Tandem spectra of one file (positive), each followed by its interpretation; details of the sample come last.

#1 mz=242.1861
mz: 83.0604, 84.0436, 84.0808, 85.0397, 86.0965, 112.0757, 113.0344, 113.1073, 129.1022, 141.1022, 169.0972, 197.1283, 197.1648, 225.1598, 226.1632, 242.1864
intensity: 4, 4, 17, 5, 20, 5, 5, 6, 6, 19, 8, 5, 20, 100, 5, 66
assignment: C4H7N2+, C4H6NO+, C5H10N+, C3H5N2O+, C5H12N+, C6H10NO+, C4H5N2O2+, C6H13N2+, C6H13N2O+, C7H13N2O+, C8H13N2O2+, C10H17N2O2+, C11H21N2O+, C12H21N2O2+, -, C12H24N3O2+ precursor
Likely formula C12H23N3O2 ([M+H]+, ion C12H24N3O2+). tR 37 s.
Candidates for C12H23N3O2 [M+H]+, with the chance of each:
  3-(4-aminobutyl)-6-(2-methylpropyl)piperazine-2,5-dione, CC(C)CC1NC(=O)C(CCCCN)NC1=O 40%
  3-(4-aminobutyl)-6-[(2S)-butan-2-yl]piperazine-2,5-dione, CCC(C)C1NC(=O)C(CCCCN)NC1=O (in silico) 10%
  something else 50%

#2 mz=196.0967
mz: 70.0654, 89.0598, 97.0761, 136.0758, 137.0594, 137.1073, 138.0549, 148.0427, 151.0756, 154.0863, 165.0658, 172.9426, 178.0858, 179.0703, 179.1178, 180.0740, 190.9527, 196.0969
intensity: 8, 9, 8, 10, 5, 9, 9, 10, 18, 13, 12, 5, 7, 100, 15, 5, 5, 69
assignment: C4H8N+, C4H9O2+, -, C8H10NO+, C8H9O2+, -, C7H8NO2+, -, C9H11O2+, C8H12NO2+, -, -, C10H12NO2+, C10H11O3+, -, -, -, C10H14NO3+ precursor
The ion is C10H14NO3+. tR 40 s.

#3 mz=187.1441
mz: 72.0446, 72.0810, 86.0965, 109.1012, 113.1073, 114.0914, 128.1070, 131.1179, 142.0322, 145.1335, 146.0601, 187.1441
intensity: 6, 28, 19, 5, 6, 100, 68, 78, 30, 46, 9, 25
assignment: C3H6NO+, C4H10N+, C5H12N+, C8H13+, C6H13N2+, C6H12NO+, C7H14NO+, C6H15N2O+, -, C7H17N2O+, -, C9H19N2O2+ precursor
The ion is C9H19N2O2+. Class: Carboxylic acids and derivatives. May be an in-source fragment. tR 41 s.

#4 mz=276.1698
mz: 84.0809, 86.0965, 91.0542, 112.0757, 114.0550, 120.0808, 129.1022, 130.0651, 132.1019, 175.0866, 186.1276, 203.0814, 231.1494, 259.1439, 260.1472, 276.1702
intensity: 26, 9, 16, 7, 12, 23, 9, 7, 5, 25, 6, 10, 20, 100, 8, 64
assignment: C5H10N+, C5H12N+, C7H7+, C6H10NO+, C5H8NO2+, C8H10N+, C6H13N2O+, C9H8N+, C6H14NO2+, C10H11N2O+, C13H16N+, C11H11N2O2+, C14H19N2O+, C15H19N2O2+, -, C15H22N3O2+ precursor
The ion is C15H22N3O2+. Class: Carboxylic acids and derivatives. tR 38 s.
Candidates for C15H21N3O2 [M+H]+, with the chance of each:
  3-(4-aminobutyl)-6-benzylpiperazine-2,5-dione, NCCCCC1NC(=O)C(Cc2ccccc2)NC1=O 41%
  something else 59%

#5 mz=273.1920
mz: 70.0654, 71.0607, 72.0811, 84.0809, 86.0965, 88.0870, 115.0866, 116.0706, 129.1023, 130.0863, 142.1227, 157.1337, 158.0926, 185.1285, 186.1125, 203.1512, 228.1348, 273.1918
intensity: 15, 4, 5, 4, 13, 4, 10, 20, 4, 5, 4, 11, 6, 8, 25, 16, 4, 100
assignment: C4H8N+, -, C4H10N+, -, -, C3H10N3+, C5H11N2O+, C5H10NO2+, -, -, C8H16NO+, -, C6H12N3O2+, C9H17N2O2+, C9H16NO3+, C8H19N4O2+, C10H18N3O3+, C12H25N4O3+ precursor
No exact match. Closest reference: C4:0 N-Acyl Arginine, CCCC(=O)NC(CCCN=C(N)N)C(=O)O ([M+H]+ 245.1608), shifted by +28.0313 (+C2H4). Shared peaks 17, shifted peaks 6. That gives C12H24N4O3 ([M+H]+). Treat the relationship as a lead only. tR 37 s.

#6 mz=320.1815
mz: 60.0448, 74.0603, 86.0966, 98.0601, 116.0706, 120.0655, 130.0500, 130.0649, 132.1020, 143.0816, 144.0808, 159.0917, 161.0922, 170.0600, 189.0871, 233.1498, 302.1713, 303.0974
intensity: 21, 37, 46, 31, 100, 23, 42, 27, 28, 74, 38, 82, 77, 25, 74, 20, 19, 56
assignment: C2H6NO+, C3H8NO+, C5H12N+, C5H8NO+, C5H10NO2+, C4H10NO3+, C5H8NO3+, C9H8N+, C6H14NO2+, C6H11N2O2+, C10H10N+, C10H11N2+, C6H13N2O3+, C11H8NO+, C7H13N2O4+, C10H21N2O4+, C13H24N3O5+, -
Likely formula C13H25N3O6 ([M+H]+, ion C13H26N3O6+). tR 45 s.
Candidates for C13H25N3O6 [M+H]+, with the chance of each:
  Ser-Thr-Ile, CCC(C)C(NC(=O)C(NC(=O)C(N)CO)C(C)O)C(=O)O 7%
  Ser-Thr-Leu, CC(C)CC(NC(=O)C(NC(=O)C(N)CO)C(C)O)C(=O)O 5%
  something else 88%

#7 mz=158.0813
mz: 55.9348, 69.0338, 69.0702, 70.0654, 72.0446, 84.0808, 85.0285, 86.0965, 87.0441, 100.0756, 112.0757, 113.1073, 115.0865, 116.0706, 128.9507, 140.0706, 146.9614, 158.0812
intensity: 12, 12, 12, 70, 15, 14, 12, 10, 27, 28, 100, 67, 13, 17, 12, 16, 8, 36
assignment: -, C4H5O+, C5H9+, C4H8N+, C3H6NO+, C5H10N+, C4H5O2+, C5H12N+, C4H7O2+, C5H10NO+, C6H10NO+, -, -, C5H10NO2+, -, C7H10NO2+, -, C7H12NO3+ precursor
The ion is C7H12NO3+. tR 28 s.
Candidates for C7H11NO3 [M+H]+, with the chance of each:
  N-acetylproline, CC(=O)N1CCCC1C(=O)O 22%
  1,2-dihydroxy-1,2,5,6,7,8-hexahydropyrrolizin-3-one, O=C1C(O)C(O)C2CCCN12 4%
  (1-acetylpyrrolidin-2-yl) formate, CC(=O)N1CCCC1OC=O 4%
  something else 70%

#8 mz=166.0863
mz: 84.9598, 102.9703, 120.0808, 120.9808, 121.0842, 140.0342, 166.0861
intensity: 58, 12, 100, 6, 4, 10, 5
assignment: -, -, C8H10N+, -, -, -, C9H12NO2+ precursor
The ion is C9H12NO2+. May be an in-source fragment. tR 50 s.

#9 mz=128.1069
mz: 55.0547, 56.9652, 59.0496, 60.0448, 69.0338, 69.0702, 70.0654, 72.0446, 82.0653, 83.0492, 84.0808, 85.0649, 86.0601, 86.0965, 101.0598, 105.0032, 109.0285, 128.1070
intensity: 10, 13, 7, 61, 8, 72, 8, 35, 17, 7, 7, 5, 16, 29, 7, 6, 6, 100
assignment: C4H7+, -, C3H7O+, C2H6NO+, C4H5O+, C5H9+, C4H8N+, C3H6NO+, C5H8N+, C5H7O+, C5H10N+, C5H9O+, C4H8NO+, C5H12N+, -, -, -, C7H14NO+ precursor
The ion is C7H14NO+. tR 35 s.

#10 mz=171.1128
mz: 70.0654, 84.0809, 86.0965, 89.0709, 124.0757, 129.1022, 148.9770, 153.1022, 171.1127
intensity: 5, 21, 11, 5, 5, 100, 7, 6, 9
assignment: C4H8N+, C5H10N+, C5H12N+, C3H9N2O+, C7H10NO+, C6H13N2O+, -, C8H13N2O+, C8H15N2O2+ precursor
The ion is C8H15N2O2+. tR 39 s.

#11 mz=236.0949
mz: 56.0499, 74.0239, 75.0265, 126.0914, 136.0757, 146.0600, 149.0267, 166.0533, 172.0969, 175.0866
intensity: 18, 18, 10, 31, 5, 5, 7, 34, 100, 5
assignment: C3H6N+, C2H4NO2+, C3H7S+, C7H12NO+, C8H10NO+, C9H8NO+, C5H9O3S+, C5H12NO3S+, C8H14NO3+, -
Likely formula C9H17NO4S ([M+H]+, ion C9H18NO4S+). Class: Carboxylic acids and derivatives. tR 32 s.

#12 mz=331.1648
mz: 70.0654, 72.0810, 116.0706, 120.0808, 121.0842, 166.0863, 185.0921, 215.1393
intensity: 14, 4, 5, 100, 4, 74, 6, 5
assignment: C4H8N+, C4H10N+, C5H10NO2+, C8H10N+, -, C9H12NO2+, C8H13N2O3+, C10H19N2O3+
The ion is C18H23N2O4+. Class: Carboxylic acids and derivatives. tR 29 s.

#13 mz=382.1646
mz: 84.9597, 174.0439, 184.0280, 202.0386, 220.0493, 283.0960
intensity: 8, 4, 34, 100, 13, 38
No annotation. tR 31 s.

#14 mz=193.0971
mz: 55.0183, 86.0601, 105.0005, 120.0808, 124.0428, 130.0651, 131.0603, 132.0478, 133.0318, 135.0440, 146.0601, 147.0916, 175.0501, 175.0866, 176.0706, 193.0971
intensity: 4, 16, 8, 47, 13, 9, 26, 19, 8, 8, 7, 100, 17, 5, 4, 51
assignment: C3H3O+, C4H8NO+, -, C8H10N+, -, C9H8N+, C8H7N2+, -, -, C8H7O2+, C9H8NO+, C9H11N2+, -, C10H11N2O+, C10H10NO2+, C10H13N2O2+ precursor
The ion is C10H13N2O2+. tR 44 s.

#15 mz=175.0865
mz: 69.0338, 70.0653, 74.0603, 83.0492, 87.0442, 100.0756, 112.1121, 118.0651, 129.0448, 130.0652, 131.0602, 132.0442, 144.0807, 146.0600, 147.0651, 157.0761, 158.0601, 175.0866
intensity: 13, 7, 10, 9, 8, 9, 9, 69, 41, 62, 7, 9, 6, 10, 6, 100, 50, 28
assignment: C4H5O+, C4H8N+, -, C5H7O+, -, -, -, C8H8N+, C8H5N2+, C9H8N+, C8H7N2+, C8H6NO+, -, C9H8NO+, -, C10H9N2+, C10H8NO+, C10H11N2O+ precursor
The ion is C10H11N2O+. tR 52 s.

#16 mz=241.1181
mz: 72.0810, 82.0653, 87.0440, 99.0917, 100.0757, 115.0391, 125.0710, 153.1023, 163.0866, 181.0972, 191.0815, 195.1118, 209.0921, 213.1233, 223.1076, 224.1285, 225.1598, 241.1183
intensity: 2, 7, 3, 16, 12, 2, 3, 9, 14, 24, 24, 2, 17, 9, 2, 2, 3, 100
assignment: C4H10N+, C5H8N+, C4H7O2+, C5H11N2+, C5H10NO+, C5H7O3+, C6H9N2O+, C8H13N2O+, C9H11N2O+, C9H13N2O2+, C10H11N2O2+, -, C10H13N2O3+, C10H17N2O3+, C11H15N2O3+, -, -, C11H17N2O4+ precursor
The ion is C11H17N2O4+. tR 41 s.

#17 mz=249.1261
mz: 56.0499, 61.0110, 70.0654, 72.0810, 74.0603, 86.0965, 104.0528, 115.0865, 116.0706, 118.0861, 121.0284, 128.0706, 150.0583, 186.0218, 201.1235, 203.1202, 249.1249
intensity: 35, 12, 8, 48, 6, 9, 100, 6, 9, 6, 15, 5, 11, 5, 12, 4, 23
assignment: C3H6N+, C2H5S+, C4H8N+, C4H10N+, C3H8NO+, C5H12N+, C4H10NS+, -, C5H10NO2+, C5H12NO2+, -, -, -, -, C9H17N2O3+, -, C10H21N2O3S+ precursor
Formula C10H20N2O3S, ion [M+H]+. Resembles met-val (CSCCC(N)C(=O)NC(C(=O)O)C(C)C) but not peak for peak; possibly an isomer. Compound class: Carboxylic acids and derivatives. tR 36 s.

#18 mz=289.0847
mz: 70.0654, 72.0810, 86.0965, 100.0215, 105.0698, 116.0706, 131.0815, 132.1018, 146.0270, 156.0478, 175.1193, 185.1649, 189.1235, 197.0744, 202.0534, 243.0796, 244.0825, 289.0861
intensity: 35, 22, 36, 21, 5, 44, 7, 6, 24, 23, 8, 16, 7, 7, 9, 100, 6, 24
assignment: C4H8N+, C4H10N+, C5H12N+, C4H6NS+, C8H9+, C5H10NO2+, C5H11N2O2+, C6H14NO2+, C5H8NO2S+, C7H10NOS+, -, -, C8H17N2O3+, C9H13N2OS+, C8H12NO3S+, C10H15N2O3S+, -, C11H17N2O5S+ precursor
Likely formula C11H16N2O5S ([M+H]+, ion C11H17N2O5S+). Class: Carboxylic acids and derivatives. tR 41 s.
Candidates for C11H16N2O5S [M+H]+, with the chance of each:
  O=C(O)C1CSCC(C(=O)N2CCCC2C(=O)O)N1 (in silico) 12%
  something else 88%

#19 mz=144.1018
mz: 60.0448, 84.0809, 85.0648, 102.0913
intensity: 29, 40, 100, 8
assignment: C2H6NO+, C5H10N+, C5H9O+, C5H12NO+
The ion is C7H14NO2+. tR 31 s.

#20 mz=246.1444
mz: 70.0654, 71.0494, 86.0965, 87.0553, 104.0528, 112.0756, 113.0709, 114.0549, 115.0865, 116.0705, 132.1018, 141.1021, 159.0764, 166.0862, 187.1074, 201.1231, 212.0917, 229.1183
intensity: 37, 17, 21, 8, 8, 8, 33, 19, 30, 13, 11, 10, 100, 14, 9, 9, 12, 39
assignment: C4H8N+, C4H7O+, -, -, -, -, C5H9N2O+, C5H8NO2+, C5H11N2O+, C5H10NO2+, -, C7H13N2O+, C6H11N2O3+, -, -, C9H17N2O3+, -, C10H17N2O4+
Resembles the [M+H]+ spectrum of 3-hydroxybutyroyl citrulline (CC(O)CC(=O)NC(CCCNC(N)=O)C(=O)O, m/z 262.1397); the precursor differs by -O. (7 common, 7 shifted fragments) Ion C10H20N3O4+, neutral C10H19N3O4. Treat the relationship as a lead only. tR 36 s.

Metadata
Source given for the study: environmental samples
Instrument: Q Exactive
Preparation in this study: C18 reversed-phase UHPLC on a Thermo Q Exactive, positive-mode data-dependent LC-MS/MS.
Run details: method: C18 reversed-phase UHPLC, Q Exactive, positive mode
Dataset: EMP 500 Metabolomics
Keywords: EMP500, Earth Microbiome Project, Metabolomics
